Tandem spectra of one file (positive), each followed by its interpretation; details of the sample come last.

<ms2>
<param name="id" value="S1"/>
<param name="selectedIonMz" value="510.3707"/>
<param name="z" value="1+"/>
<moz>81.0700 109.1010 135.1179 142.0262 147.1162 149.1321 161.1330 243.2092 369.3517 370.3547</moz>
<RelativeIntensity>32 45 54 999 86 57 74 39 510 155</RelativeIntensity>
<ann>"C6H9+" "C8H13+" "" "C2H9NO4P+" "C11H15+" "C11H17+" "C12H17+" "" "C27H45+ (loss of C2H8NO4P)" ""</ann>
</ms2>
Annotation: C29H52NO4P, [M+H]+: C1CC(OP(=O)(O)OCCN)CC2=CCC3C(CCC4(C)C(C(C)CCCC(C)C)CCC34)C12C or an isomer (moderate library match). Retention 7.0 min.

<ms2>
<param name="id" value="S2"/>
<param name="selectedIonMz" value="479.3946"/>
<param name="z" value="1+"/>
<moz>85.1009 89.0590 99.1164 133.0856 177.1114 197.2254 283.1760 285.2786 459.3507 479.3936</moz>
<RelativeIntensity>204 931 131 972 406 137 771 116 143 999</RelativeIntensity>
<ann>"C6H13+" "" "C7H15+" "" "" "C14H29+" "" "C18H37O2+ (loss of C8H18O5)" "" "precursor"</ann>
</ms2>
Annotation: Likely formula C26H54O7 ([M+H]+, ion C26H55O7+). Class: Organooxygen compounds. Estimated probability 0.98. Retention 7.3 min.
Structure candidates for C26H54O7 [M+H]+, most likely first: 0.47 3,6,9,12,15,18-Hexaoxadotriacontan-1-ol, CCCCCCCCCCCCCCOCCOCCOCCOCCOCCOCCO | 0.53 other

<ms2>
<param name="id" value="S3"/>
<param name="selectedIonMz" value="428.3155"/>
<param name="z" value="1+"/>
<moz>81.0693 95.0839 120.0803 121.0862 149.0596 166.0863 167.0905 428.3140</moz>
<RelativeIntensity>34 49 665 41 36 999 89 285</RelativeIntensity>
<ann>"C6H9+" "" "C8H10N+" "" "C9H9O2+" "C9H12NO2+" "" "precursor"</ann>
</ms2>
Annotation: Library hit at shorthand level: FA 18:2 amide of phenylalanine | C27H41NO3 | [M+H]+. Double-bond position and branching are not determined. Retention 7.3 min.

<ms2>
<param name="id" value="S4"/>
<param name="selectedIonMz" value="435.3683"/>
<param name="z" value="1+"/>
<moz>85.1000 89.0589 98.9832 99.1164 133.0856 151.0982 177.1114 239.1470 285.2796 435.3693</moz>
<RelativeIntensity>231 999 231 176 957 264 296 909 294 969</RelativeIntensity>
<ann>"" "" "" "C7H15+" "" "" "" "" "" "precursor"</ann>
</ms2>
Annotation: Likely formula C24H50O6 ([M+H]+, ion C24H51O6+). Class: Organooxygen compounds. Estimated probability 0.98. Retention 7.3 min.
Structure candidates for C24H50O6 [M+H]+, most likely first: 0.47 CCCCCCCCCCCCCCOCCOCCOCCOCCOCCO | 0.53 other

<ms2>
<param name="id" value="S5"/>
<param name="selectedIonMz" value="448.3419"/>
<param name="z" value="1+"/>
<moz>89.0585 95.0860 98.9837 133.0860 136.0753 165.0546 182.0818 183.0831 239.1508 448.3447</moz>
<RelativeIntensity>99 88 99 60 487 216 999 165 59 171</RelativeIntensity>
<ann>"" "C7H11+" "" "" "C8H10NO+" "C9H9O3+" "C9H12NO3+" "" "" "precursor"</ann>
</ms2>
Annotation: Ion formula C27H46NO4+; adduct and structure open. Class: Carboxylic acids and derivatives. Estimated probability 1.00. Retention 7.4 min.

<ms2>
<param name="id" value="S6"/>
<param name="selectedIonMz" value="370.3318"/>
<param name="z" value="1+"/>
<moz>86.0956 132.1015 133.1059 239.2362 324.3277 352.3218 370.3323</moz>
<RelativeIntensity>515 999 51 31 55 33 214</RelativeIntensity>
<ann>"C5H12N+" "C6H14NO2+" "" "" "" "" "precursor"</ann>
</ms2>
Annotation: Likely formula C22H43NO3 ([M+H]+, ion C22H44NO3+). Class: Carboxylic acids and derivatives. Estimated probability 0.98. Retention 7.5 min.
Structure candidates for C22H43NO3 [M+H]+, most likely first: 0.30 Leu-C16:0, CCCCCCCCCCCCCCCC(=O)NC(CC(C)C)C(=O)O | 0.09 N-Palmitoyl isoleucine, CCCCCCCCCCCCCCCC(=O)NC(C(=O)O)C(C)CC | 0.61 other

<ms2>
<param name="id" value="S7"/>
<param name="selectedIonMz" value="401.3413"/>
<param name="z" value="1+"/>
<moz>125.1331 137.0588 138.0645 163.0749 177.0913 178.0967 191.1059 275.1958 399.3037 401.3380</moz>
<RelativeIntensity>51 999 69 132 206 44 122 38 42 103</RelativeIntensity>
<ann>"C9H17+" "C8H9O2+" "" "C10H11O2+" "C11H13O2+" "" "C12H15O2+" "" "" "precursor"</ann>
</ms2>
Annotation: Ion formula C27H45O2+; adduct and structure open. Class: Prenol lipids. Estimated probability 0.99. Retention 7.5 min.
Structure candidates for C27H44O2 [M+H]+, most likely first: 0.30 CC(=CCCC1(C)CCc2cc(O)cc(C)c2O1)CCCC(C)CCCC(C)C | 0.70 other

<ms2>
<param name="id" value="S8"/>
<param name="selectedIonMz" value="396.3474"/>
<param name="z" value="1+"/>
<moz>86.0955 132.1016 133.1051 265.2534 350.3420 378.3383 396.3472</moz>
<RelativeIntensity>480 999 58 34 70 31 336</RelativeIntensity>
<ann>"C5H12N+" "C6H14NO2+" "" "" "C23H44NO+ (loss of CH2O2)" "" "precursor"</ann>
</ms2>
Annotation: Lipid FA 18:1 amide of leucine (C24H45NO3, [M+H]+), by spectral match. Retention 7.6 min.

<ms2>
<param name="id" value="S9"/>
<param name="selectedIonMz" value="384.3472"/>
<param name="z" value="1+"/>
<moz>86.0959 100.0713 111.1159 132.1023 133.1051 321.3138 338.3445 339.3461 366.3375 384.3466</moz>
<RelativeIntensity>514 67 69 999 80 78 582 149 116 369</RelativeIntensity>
<ann>"C5H12N+" "" "C8H15+" "C6H14NO2+" "" "C22H41O+ (loss of CH5NO2)" "" "" "" "precursor"</ann>
</ms2>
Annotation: Likely formula C23H45NO3 ([M+H]+, ion C23H46NO3+). Class: Carboxylic acids and derivatives. Estimated probability 0.92. Retention 7.7 min.

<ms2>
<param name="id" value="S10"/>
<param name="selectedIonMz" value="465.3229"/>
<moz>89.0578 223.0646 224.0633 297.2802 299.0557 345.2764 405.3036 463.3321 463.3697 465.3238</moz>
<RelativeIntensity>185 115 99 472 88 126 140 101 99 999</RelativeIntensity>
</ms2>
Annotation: Unassigned. Retention 7.9 min.

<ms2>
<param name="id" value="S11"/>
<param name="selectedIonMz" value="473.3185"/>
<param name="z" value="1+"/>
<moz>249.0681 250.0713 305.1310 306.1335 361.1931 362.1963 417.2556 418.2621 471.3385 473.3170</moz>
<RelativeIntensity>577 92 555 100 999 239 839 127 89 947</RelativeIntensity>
<ann>"" "" "" "" "C21H30O3P+ (loss of C8H16)" "" "C25H38O3P+ (loss of C4H8)" "C25H39O3P+•" "" "precursor"</ann>
</ms2>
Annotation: Likely formula C29H45O3P ([M+H]+, ion C29H46O3P+). Class: Benzene and substituted derivatives. Estimated probability 0.92. Retention 8.3 min.
Structure candidates for C29H45O3P [M+H]+, most likely first: 0.25 CC(C)(C)c1ccc(OP(C)(=O)Oc2ccc(C(C)(C)C)cc2C(C)(C)C)c(C(C)(C)C)c1 | 0.14 bis(2,4-ditert-butylphenyl) methyl phosphite, COP(Oc1ccc(C(C)(C)C)cc1C(C)(C)C)Oc1ccc(C(C)(C)C)cc1C(C)(C)C | 0.11 Cc1cc(C(C)(C)C)c(OP(O)Oc2ccc(C(C)(C)C)cc2C(C)(C)C)c(C(C)(C)C)c1 | 0.50 other

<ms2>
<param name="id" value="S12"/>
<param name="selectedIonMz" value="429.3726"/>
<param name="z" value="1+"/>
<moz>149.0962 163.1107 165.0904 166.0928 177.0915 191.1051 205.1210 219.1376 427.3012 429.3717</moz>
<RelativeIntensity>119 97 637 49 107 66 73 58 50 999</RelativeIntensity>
<ann>"C10H13O+" "C11H15O+" "C10H13O2+" "" "C11H13O2+" "" "C13H17O2+" "C14H19O2+" "" "precursor"</ann>
</ms2>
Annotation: Ion formula C29H49O2+; adduct and structure open. Estimated probability 0.98. Retention 9.1 min.
Structure candidates for C29H48O2 [M+H]+, most likely first: 0.26 Cc1c(C)c2c(c(C)c1O)CCC(C)(C=CCC(C)CCCC(C)CCCC(C)C)O2 | 0.74 other

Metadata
Source: Homo sapiens
Instrument: maXis
Study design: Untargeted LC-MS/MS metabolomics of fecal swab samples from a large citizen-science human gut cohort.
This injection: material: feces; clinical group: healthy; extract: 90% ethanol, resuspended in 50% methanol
Dataset: AmericanGut3K dataset
